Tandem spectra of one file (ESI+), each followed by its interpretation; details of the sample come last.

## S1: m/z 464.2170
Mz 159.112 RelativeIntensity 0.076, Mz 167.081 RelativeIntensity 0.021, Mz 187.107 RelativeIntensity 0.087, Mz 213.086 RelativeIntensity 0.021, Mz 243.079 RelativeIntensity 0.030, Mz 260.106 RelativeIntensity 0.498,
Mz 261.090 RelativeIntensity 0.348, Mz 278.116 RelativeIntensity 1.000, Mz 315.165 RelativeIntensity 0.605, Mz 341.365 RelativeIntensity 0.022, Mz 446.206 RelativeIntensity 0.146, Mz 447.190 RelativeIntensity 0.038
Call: Ion C18H34N5O7S+, likely [M+H]+ of C18H33N5O7S; structure open. Confidence 0.96. Retention time: 252 s.
Fragment ions: 159.112 C7H15N2O2+; 187.107 C8H15N2O3+; 260.106 C10H18N3O3S+; 261.090 C10H17N2O4S+; 278.116 C10H20N3O4S+ (C8H14N2O3 lost); 315.165 C13H23N4O5+ (C5H11NO2S lost); 446.206 C18H32N5O6S+ (H2O lost)

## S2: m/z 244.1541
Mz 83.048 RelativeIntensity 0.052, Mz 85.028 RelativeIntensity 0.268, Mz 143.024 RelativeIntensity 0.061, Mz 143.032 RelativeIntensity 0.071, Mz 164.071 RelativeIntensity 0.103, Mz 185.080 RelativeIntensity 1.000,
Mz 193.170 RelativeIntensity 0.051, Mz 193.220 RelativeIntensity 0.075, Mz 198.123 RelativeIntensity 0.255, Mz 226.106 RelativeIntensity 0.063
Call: The ion is C12H22NO4+. Confidence 1.00. Retention time: 256 s.
Fragment ions: 83.048 C5H7O+ (C7H15NO3 lost); 85.028 C4H5O2+ (C8H17NO2 lost); 164.071 C9H10NO2+ (C3H12O2 lost); 185.080 C9H13O4+ (C3H9N lost)

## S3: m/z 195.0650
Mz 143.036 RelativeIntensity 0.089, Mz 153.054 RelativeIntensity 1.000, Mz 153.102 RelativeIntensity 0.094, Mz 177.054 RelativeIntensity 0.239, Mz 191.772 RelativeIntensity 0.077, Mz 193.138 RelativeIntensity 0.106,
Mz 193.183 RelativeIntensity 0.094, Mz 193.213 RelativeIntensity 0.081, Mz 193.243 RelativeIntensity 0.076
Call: Ion C10H11O4+, likely [M+H]+ of C10H10O4; structure open. Confidence 0.95. Retention time: 260 s.
Structure candidates for C10H10O4 [M+H]+, most likely first: 34% Vanillin acetate, COc1cc(C=O)ccc1OC(C)=O; 66% something else
Fragment ions: 153.054 C8H9O3+ (C2H2O lost); 177.054 C10H9O3+ (H2O lost)

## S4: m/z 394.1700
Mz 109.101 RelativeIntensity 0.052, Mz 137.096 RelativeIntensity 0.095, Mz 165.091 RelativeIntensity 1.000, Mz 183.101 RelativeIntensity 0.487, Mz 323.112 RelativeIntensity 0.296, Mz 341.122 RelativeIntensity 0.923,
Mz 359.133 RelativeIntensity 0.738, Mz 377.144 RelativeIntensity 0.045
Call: Ion C16H28NO10+, likely [M+NH4]+ of C16H24O10; structure open. Confidence 0.98. Retention time: 264 s.
Fragment ions: 109.101 C8H13+; 137.096 C9H13O+; 165.091 C10H13O2+; 183.101 C10H15O3+; 323.112 C16H19O7+ (H9NO3 lost); 341.122 C16H21O8+ (2 H2O + NH3 lost); 359.133 C16H23O9+ (H2O + NH3 lost); 377.144 C16H25O10+ (NH3 lost)

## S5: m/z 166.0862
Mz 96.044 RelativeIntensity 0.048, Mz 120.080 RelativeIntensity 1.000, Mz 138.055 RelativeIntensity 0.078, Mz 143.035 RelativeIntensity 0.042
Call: Ion C9H12NO2+, likely [M+H]+ of C9H11NO2; structure open. Confidence 0.98. Retention time: 267 s.
Structure candidates for C9H11NO2 [M+H]+, most likely first: 34% Phenylalanine, NC(Cc1ccccc1)C(=O)O; 66% something else
Fragment ions: 96.044 C5H6NO+ (C4H6O lost); 120.080 C8H10N+ (CH2O2 lost); 138.055 C7H8NO2+ (C2H4 lost)

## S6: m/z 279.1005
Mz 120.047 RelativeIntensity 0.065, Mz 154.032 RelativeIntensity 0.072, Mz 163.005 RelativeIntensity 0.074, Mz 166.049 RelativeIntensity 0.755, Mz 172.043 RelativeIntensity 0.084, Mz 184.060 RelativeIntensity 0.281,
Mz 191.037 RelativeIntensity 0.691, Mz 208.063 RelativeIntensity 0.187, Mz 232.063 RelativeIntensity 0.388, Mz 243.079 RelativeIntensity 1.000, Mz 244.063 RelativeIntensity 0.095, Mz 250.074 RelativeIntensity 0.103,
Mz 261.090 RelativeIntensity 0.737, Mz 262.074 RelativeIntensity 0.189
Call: Ion C10H19N2O5S+, likely [M+H]+ of C10H18N2O5S; structure open. Confidence 0.99. Retention time: 276 s.
Fragment ions: 120.047 C4H10NOS+ (C6H9NO4 lost); 154.032 C7H8NOS+ (C3H11NO4 lost); 163.005 C5H7O4S+ (C5H12N2O lost); 166.049 C8H8NO3+ (C2H11NO2S lost); 172.043 C7H10NO2S+ (C3H9NO3 lost); 184.060 C8H10NO4+ (C2H9NOS lost); 191.037 C7H11O4S+ (C3H8N2O lost); 208.063 C7H14NO4S+ (C3H5NO lost); 232.063 C9H14NO4S+ (CH5NO lost); 243.079 C10H15N2O3S+ (2 H2O lost); 244.063 C10H14NO4S+ (H2O + NH3 lost); 250.074 C9H16NO5S+ (CH3N lost); 261.090 C10H17N2O4S+ (H2O lost); 262.074 C10H16NO5S+ (NH3 lost)

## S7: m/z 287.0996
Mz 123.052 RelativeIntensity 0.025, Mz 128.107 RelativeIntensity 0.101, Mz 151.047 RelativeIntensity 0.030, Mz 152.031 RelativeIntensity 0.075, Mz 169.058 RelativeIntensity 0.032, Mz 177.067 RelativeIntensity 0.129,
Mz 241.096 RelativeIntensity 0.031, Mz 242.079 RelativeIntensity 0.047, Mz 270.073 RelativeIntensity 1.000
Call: [M+Na]+ of C13H16N2O4: Phenylacetylglutamine, NC(=O)CCC(NC(=O)Cc1ccccc1)C(=O)O. Class: Carboxylic acids and derivatives. Confidence 0.95. Retention time: 292 s.
Structure candidates for C13H16N2O4 [M+Na]+, most likely first: 95% Phenylacetylglutamine, NC(=O)CCC(NC(=O)Cc1ccccc1)C(=O)O; 5% something else
Fragment ions: 128.107 C7H14NO+ (C6H2NNaO3 lost); 152.031 C5H7NNaO3+ (C8H9NO lost); 242.079 C12H13NNaO3+ (CH3NO lost); 270.073 C13H13NNaO4+ (NH3 lost)

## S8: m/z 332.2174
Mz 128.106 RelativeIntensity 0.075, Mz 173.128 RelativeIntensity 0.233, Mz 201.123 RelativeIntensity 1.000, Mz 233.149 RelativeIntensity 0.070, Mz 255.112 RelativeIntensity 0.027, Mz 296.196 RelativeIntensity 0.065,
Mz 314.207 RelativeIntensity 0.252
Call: Ion C15H30N3O5+, likely [M+H]+ of C15H29N3O5; structure open. Confidence 1.00. Retention time: 294 s.
Fragment ions: 128.106 C7H14NO+; 173.128 C8H17N2O2+ (C7H13NO3 lost); 201.123 C9H17N2O3+ (C6H13NO2 lost); 233.149 C10H21N2O4+ (C5H9NO lost); 296.196 C15H26N3O3+ (2 H2O lost); 314.207 C15H28N3O4+ (H2O lost)

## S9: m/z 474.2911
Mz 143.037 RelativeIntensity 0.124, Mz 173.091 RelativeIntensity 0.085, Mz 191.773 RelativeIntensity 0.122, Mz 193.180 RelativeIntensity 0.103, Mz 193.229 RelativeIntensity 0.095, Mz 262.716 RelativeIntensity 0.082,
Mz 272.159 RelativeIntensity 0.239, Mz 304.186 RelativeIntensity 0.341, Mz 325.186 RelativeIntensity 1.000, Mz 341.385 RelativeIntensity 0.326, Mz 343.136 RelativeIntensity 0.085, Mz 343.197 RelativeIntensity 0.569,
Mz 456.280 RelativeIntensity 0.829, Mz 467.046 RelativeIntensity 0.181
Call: Ion C21H40N5O7+, likely [M+H]+ of C21H39N5O7; structure open. Confidence 0.91. Retention time: 301 s.
Fragment ions: 173.091 C7H13N2O3+; 272.159 C12H22N3O4+; 304.186 C13H26N3O5+ (C8H14N2O2 lost); 325.186 C15H25N4O4+ (C6H15NO3 lost); 343.197 C15H27N4O5+ (C6H13NO2 lost); 456.280 C21H38N5O6+ (H2O lost)

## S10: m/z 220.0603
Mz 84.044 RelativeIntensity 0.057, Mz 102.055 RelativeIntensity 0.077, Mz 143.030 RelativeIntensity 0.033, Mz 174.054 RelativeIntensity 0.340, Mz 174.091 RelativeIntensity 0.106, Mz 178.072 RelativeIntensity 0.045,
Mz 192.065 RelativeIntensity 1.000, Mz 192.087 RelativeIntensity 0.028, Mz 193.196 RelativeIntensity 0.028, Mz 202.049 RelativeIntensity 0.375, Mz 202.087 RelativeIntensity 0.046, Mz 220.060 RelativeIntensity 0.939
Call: Ion C11H10NO4+, likely [M+H]+ of C11H9NO4; structure open. Class: Quinolines and derivatives. Confidence 0.95. Retention time: 304 s.
Structure candidates for C11H9NO4 [M+H]+, most likely first: 35% 4-hydroxy-8-methoxyquinoline-2-carboxylic acid, COc1cccc2c(O)cc(C(=O)O)nc12; 6% 6-Methoxykynurenic acid, COc1ccc2[nH]c(C(=O)O)cc(=O)c2c1; 5% 7-Methoxy-4-oxo-1,4-dihydroquinoline-2-carboxylic acid, COc1ccc2c(=O)cc(C(=O)O)[nH]c2c1; 3% COc1cc(C(=O)O)nc2c(O)cccc12; 51% something else
Fragment ions: 84.044 C4H6NO+ (C7H4O3 lost); 174.054 C10H8NO2+ (CH2O2 lost); 192.065 C10H10NO3+ (CO lost); 202.049 C11H8NO3+ (H2O lost); 220.060 C11H10NO4+ precursor

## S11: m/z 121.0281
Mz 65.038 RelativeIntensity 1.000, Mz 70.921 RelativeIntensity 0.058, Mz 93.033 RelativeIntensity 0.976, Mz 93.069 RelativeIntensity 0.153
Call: The ion is C7H5O2+. Confidence 1.00. Retention time: 312 s.
Structure candidates for C7H4O2 [M+H]+, most likely first: 15% cyclopenta[b]furan-4-one, O=C1C=Cc2occc21; 3% O=C1C=Cc2cocc21 (in silico); 82% something else
Fragment ions: 65.038 C5H5+ (C2O2 lost); 93.033 C6H5O+ (CO lost)

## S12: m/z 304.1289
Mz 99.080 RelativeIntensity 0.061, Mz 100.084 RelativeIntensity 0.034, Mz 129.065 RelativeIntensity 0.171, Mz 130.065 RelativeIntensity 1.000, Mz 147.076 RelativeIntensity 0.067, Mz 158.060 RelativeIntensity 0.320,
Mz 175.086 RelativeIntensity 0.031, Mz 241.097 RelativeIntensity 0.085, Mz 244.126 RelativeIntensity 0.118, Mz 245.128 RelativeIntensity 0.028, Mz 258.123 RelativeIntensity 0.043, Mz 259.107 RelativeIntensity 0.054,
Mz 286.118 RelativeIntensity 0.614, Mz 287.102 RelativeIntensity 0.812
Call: Ion C15H18N3O4+, likely [M+H]+ of C15H17N3O4; structure open. Class: Carboxylic acids and derivatives. Confidence 0.99. Retention time: 313 s.
Structure candidates for C15H17N3O4 [M+H]+, most likely first: 38% indol-3-ylacetylglutamine, NC(=O)CCC(NC(=O)Cc1c[nH]c2ccccc12)C(=O)O; 4% NC(=O)CCC(NC(=O)Cc1cc2ccccc2[nH]1)C(=O)O; 58% something else
Fragment ions: 99.080 C6H11O+; 129.065 C5H9N2O2+ (C10H9NO2 lost); 130.065 C9H8N+ (C6H10N2O4 lost); 147.076 C5H11N2O3+ (C10H7NO lost); 158.060 C10H8NO+ (C5H10N2O3 lost); 241.097 C14H13N2O2+ (CH5NO2 lost); 258.123 C14H16N3O2+ (CH2O2 lost); 259.107 C14H15N2O3+ (CH3NO lost); 286.118 C15H16N3O3+ (H2O lost); 287.102 C15H15N2O4+ (NH3 lost)

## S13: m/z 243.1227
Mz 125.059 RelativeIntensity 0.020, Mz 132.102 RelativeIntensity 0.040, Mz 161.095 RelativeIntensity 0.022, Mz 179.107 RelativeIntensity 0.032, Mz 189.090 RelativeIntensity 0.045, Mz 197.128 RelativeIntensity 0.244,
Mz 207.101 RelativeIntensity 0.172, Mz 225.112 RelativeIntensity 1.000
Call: Ion C12H19O5+, likely [M+H]+ of C12H18O5; structure open. Confidence 0.95. Retention time: 322 s.
Fragment ions: 189.090 C12H13O2+ (3 H2O lost); 207.101 C12H15O3+ (2 H2O lost); 225.112 C12H17O4+ (H2O lost)

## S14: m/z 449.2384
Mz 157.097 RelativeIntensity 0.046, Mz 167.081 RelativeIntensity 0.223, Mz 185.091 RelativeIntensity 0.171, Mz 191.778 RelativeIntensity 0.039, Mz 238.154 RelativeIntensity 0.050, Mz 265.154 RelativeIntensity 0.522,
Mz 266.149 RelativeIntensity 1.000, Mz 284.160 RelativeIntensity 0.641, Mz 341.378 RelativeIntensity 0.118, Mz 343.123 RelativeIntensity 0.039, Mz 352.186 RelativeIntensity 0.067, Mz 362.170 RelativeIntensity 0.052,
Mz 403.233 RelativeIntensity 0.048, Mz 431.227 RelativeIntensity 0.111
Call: Ion C22H33N4O6+, likely [M+H]+ of C22H32N4O6; structure open. Class: Polypeptides. Confidence 0.99. Retention time: 324 s.
Structure candidates for C22H32N4O6 [M+H]+, most likely first: 23% CC(C)C(NC(=O)C(CO)NC(=O)C1CCCN1)C(=O)NC(Cc1ccccc1)C(=O)O (in silico); 77% something else
Fragment ions: 157.097 C7H13N2O2+; 167.081 C8H11N2O2+; 185.091 C8H13N2O3+; 238.154 C12H20N3O2+; 265.154 C14H21N2O3+ (C8H12N2O3 lost); 266.149 C13H20N3O3+ (C9H13NO3 lost); 284.160 C13H22N3O4+ (C9H11NO2 lost); 352.186 C17H26N3O5+ (C5H7NO lost); 362.170 C18H24N3O5+ (C4H9NO lost); 403.233 C21H31N4O4+ (CH2O2 lost); 431.227 C22H31N4O5+ (H2O lost)

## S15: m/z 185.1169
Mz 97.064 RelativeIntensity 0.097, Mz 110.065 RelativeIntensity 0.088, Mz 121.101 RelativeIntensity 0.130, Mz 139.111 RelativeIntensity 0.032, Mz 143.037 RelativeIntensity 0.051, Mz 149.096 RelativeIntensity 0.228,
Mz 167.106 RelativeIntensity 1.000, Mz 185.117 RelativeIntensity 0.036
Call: The ion is C10H17O3+. Confidence 1.00. Retention time: 326 s.
Fragment ions: 97.064 C6H9O+ (C4H8O2 lost); 121.101 C9H13+ (CH2O2 + H2O lost); 149.096 C10H13O+ (2 H2O lost); 167.106 C10H15O2+ (H2O lost); 185.117 C10H17O3+ precursor

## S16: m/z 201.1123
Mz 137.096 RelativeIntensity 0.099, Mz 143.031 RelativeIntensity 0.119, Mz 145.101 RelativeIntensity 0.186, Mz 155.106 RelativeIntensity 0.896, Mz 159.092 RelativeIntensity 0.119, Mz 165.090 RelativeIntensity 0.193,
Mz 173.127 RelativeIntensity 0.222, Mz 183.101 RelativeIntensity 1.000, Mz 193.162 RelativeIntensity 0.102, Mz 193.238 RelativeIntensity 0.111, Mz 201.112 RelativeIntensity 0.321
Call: The ion is C10H17O4+. Confidence 0.94. Retention time: 337 s.
Fragment ions: 137.096 C9H13O+ (CH2O2 + H2O lost); 155.106 C9H15O2+ (CH2O2 lost); 165.090 C10H13O2+ (2 H2O lost); 183.101 C10H15O3+ (H2O lost); 201.112 C10H17O4+ precursor

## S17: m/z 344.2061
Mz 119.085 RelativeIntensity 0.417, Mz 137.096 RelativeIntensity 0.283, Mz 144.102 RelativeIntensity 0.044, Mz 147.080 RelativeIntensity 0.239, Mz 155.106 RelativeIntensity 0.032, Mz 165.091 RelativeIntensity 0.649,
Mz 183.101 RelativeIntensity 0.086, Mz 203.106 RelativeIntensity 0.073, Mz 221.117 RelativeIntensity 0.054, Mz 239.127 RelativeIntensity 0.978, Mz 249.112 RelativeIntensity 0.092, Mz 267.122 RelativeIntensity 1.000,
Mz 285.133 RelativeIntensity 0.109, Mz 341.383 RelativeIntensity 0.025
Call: The ion is C17H30NO6+. Confidence 0.98. Retention time: 341 s.
Fragment ions: 119.085 C9H11+; 137.096 C9H13O+; 147.080 C10H11O+ (C7H19NO5 lost); 165.091 C10H13O2+ (C7H17NO4 lost); 183.101 C10H15O3+ (C7H15NO3 lost); 239.127 C13H19O4+ (C4H11NO2 lost); 249.112 C14H17O4+ (C3H13NO2 lost); 267.122 C14H19O5+ (C3H11NO lost); 285.133 C14H21O6+ (C3H9N lost)

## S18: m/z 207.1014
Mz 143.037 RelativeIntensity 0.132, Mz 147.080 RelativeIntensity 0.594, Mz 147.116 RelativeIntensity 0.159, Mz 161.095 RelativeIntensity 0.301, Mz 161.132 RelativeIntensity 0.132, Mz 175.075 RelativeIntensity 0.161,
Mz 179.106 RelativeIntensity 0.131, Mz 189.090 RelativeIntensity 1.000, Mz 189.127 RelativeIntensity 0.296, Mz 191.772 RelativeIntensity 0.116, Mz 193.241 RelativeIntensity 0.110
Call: The ion is C12H15O3+. Confidence 1.00. Retention time: 344 s.
Structure candidates for C12H14O3 [M+H]+, most likely first: 20% 2-methoxy-8a-methyl-5,8-dihydro-4aH-naphthalene-1,4-dione, COC1=CC(=O)C2CC=CCC2(C)C1=O; 80% something else
Fragment ions: 147.080 C10H11O+ (C2H4O2 lost); 161.095 C11H13O+ (CH2O2 lost); 175.075 C11H11O2+ (CH4O lost); 179.106 C11H15O2+ (CO lost); 189.090 C12H13O2+ (H2O lost)

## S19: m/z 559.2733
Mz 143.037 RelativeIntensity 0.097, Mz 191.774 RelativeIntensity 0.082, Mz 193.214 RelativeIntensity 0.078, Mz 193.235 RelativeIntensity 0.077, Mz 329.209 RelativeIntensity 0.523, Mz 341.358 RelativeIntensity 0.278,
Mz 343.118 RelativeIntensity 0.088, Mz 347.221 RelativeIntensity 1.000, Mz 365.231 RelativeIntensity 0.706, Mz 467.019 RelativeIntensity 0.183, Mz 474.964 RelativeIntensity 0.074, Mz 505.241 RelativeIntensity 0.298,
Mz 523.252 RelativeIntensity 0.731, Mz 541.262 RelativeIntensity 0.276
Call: The ion is C27H43O12+. Class: Steroids and steroid derivatives. Confidence 0.99. Retention time: 346 s.
Fragment ions: 329.209 C21H29O3+; 347.221 C21H31O4+; 365.231 C21H33O5+ (C6H10O7 lost); 505.241 C27H37O9+ (3 H2O lost); 523.252 C27H39O10+ (2 H2O lost); 541.262 C27H41O11+ (H2O lost)

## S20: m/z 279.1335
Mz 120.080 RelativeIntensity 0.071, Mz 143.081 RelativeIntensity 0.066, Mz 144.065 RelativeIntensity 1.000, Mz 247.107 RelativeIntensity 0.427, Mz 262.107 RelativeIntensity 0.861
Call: The ion is C14H19N2O4+. Class: Carboxylic acids and derivatives. Confidence 0.98. Retention time: 348 s.
Fragment ions: 120.080 C8H10N+ (C6H9NO4 lost); 143.081 C6H11N2O2+ (C8H8O2 lost); 144.065 C6H10NO3+ (C8H9NO lost); 247.107 C13H15N2O3+ (CH4O lost); 262.107 C14H16NO4+ (NH3 lost)

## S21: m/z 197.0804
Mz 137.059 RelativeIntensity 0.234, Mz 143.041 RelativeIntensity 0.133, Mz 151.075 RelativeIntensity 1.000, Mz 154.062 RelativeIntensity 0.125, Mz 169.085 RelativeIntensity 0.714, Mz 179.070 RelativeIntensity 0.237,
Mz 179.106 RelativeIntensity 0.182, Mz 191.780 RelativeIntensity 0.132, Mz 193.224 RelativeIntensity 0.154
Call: Ion C10H13O4+, likely [M+H]+ of C10H12O4; structure open. Confidence 0.95. Retention time: 354 s.
Structure candidates for C10H12O4 [M+H]+, most likely first: 21% Xanthoxylin, COc1cc(O)c(C(C)=O)c(OC)c1; 79% something else
Fragment ions: 137.059 C8H9O2+ (C2H4O2 lost); 151.075 C9H11O2+ (CH2O2 lost); 154.062 C8H10O3+•; 169.085 C9H13O3+ (CO lost); 179.070 C10H11O3+ (H2O lost)

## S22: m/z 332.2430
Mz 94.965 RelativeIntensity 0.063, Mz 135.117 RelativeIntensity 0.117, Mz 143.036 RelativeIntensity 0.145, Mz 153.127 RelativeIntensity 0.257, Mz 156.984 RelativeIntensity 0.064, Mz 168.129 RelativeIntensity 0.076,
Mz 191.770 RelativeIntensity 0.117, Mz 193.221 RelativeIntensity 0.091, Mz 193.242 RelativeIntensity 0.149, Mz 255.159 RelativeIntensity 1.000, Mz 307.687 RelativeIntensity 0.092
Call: The ion is C17H34NO5+. Confidence 0.99. Retention time: 358 s.
Fragment ions: 135.117 C10H15+ (C7H19NO5 lost); 153.127 C10H17O+ (C7H17NO4 lost); 255.159 C14H23O4+ (C3H11NO lost)

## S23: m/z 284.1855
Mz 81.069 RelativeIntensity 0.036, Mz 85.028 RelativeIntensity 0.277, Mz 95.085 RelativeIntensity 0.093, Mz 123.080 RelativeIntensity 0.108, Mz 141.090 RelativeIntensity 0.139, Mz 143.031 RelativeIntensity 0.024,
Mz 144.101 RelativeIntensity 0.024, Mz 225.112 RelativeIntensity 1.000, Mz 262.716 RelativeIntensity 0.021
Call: The ion is C15H26NO4+. Confidence 0.98. Retention time: 360 s.
Fragment ions: 85.028 C4H5O2+ (C11H21NO2 lost); 95.085 C7H11+ (C8H15NO4 lost); 123.080 C8H11O+ (C7H15NO3 lost); 141.090 C8H13O2+ (C7H13NO2 lost); 225.112 C12H17O4+ (C3H9N lost)

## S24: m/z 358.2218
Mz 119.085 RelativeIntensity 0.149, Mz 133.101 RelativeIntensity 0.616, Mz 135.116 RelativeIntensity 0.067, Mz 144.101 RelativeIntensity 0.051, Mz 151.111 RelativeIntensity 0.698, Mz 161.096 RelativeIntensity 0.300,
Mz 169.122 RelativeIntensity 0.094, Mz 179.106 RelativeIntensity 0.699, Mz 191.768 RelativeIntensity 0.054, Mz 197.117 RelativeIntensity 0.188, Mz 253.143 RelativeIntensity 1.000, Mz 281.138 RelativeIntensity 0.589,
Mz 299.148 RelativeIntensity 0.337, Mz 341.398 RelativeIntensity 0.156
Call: The ion is C18H32NO6+. Confidence 0.99. Retention time: 364 s.
Fragment ions: 119.085 C9H11+; 133.101 C10H13+; 135.116 C10H15+; 151.111 C10H15O+; 161.096 C11H13O+ (C7H19NO5 lost); 169.122 C10H17O2+ (C8H15NO4 lost); 179.106 C11H15O2+ (C7H17NO4 lost); 197.117 C11H17O3+ (C7H15NO3 lost); 253.143 C14H21O4+ (C4H11NO2 lost); 281.138 C15H21O5+ (C3H11NO lost); 299.148 C15H23O6+ (C3H9N lost)

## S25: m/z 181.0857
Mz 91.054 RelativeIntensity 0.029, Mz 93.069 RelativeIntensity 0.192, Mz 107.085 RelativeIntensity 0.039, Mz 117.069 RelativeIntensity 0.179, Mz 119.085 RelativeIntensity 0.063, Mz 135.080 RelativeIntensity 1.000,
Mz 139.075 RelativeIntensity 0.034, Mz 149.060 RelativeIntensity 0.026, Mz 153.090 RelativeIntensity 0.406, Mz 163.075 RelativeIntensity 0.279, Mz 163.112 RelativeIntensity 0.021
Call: The ion is C10H13O3+. Confidence 1.00. Retention time: 373 s.
Fragment ions: 93.069 C7H9+ (C3H4O3 lost); 117.069 C9H9+ (CH2O2 + H2O lost); 119.085 C9H11+ (CH2O3 lost); 135.080 C9H11O+ (CH2O2 lost); 153.090 C9H13O2+ (CO lost); 163.075 C10H11O2+ (H2O lost)

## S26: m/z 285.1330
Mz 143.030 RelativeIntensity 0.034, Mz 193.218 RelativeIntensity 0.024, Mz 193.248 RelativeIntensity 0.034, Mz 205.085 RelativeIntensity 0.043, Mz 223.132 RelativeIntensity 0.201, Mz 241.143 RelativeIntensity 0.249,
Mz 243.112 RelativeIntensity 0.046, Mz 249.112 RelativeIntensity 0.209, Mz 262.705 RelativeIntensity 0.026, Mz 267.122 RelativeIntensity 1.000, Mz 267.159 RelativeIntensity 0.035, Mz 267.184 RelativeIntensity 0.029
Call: Ion C14H21O6+, likely [M+H]+ of C14H20O6; structure open. Confidence 0.82. Retention time: 373 s.
Fragment ions: 205.085 C12H13O3+ (C2H8O3 lost); 223.132 C13H19O3+ (CH2O3 lost); 241.143 C13H21O4+ (CO2 lost); 249.112 C14H17O4+ (2 H2O lost); 267.122 C14H19O5+ (H2O lost)

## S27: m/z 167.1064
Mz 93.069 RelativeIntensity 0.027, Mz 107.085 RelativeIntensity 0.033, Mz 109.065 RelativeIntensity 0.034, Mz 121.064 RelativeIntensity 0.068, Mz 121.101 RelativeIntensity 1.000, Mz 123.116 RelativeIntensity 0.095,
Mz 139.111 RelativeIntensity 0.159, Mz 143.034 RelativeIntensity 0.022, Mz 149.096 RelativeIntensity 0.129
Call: Ion C10H15O2+, likely [M+H]+ of C10H14O2; structure open. Confidence 0.90. Retention time: 375 s.
Fragment ions: 121.064 C8H9O+ (C2H6O lost); 121.101 C9H13+ (CH2O2 lost); 123.116 C9H15+ (CO2 lost); 139.111 C9H15O+ (CO lost); 149.096 C10H13O+ (H2O lost)

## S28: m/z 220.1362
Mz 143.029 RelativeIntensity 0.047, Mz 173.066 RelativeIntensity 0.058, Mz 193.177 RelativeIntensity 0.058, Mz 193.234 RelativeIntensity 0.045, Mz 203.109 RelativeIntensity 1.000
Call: The ion is C10H22NO2S+. Confidence 0.94. Retention time: 379 s.
Fragment ions: 203.109 C10H19O2S+ (NH3 lost)

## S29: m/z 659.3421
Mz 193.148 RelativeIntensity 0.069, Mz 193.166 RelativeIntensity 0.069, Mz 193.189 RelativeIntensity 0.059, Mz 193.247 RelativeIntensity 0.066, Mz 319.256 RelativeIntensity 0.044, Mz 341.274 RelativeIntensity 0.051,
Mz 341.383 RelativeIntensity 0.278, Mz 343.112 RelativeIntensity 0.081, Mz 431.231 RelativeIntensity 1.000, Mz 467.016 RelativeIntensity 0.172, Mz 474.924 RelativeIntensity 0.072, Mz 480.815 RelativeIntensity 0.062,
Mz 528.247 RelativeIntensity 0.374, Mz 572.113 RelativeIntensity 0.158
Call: No annotation. Retention time: 383 s.

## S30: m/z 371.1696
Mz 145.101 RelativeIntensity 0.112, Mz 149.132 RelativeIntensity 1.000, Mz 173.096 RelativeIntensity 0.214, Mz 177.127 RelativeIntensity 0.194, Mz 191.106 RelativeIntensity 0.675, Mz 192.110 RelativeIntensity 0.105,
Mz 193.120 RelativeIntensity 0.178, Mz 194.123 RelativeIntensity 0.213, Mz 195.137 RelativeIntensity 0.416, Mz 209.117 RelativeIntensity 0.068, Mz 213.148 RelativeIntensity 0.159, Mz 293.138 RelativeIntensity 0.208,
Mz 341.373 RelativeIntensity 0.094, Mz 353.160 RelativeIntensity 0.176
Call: The ion is C18H27O8+. Confidence 1.00. Retention time: 387 s.
Fragment ions: 145.101 C11H13+; 149.132 C11H17+; 173.096 C12H13O+ (C6H14O7 lost); 177.127 C12H17O+ (C6H10O7 lost); 191.106 C12H15O2+ (C6H12O6 lost); 195.137 C12H19O2+ (C6H8O6 lost); 209.117 C12H17O3+ (C6H10O5 lost); 213.148 C12H21O3+ (C6H6O5 lost); 293.138 C16H21O5+ (C2H6O3 lost); 353.160 C18H25O7+ (H2O lost)

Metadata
Organism: Homo sapiens
Acquired on: LTQ Orbitrap
Sample metadata: treatment: bilberry (Vaccinium myrtillus) supplement; time: 48 h; method: positive ionization, DDA, LTQ Orbitrap; material: urine
Title: FBMN Bilberry Blueberry Intervention Human Trial Urine
Keywords: Metabolomics, Clinical trial, Human Urine, High Resolution LC-MS
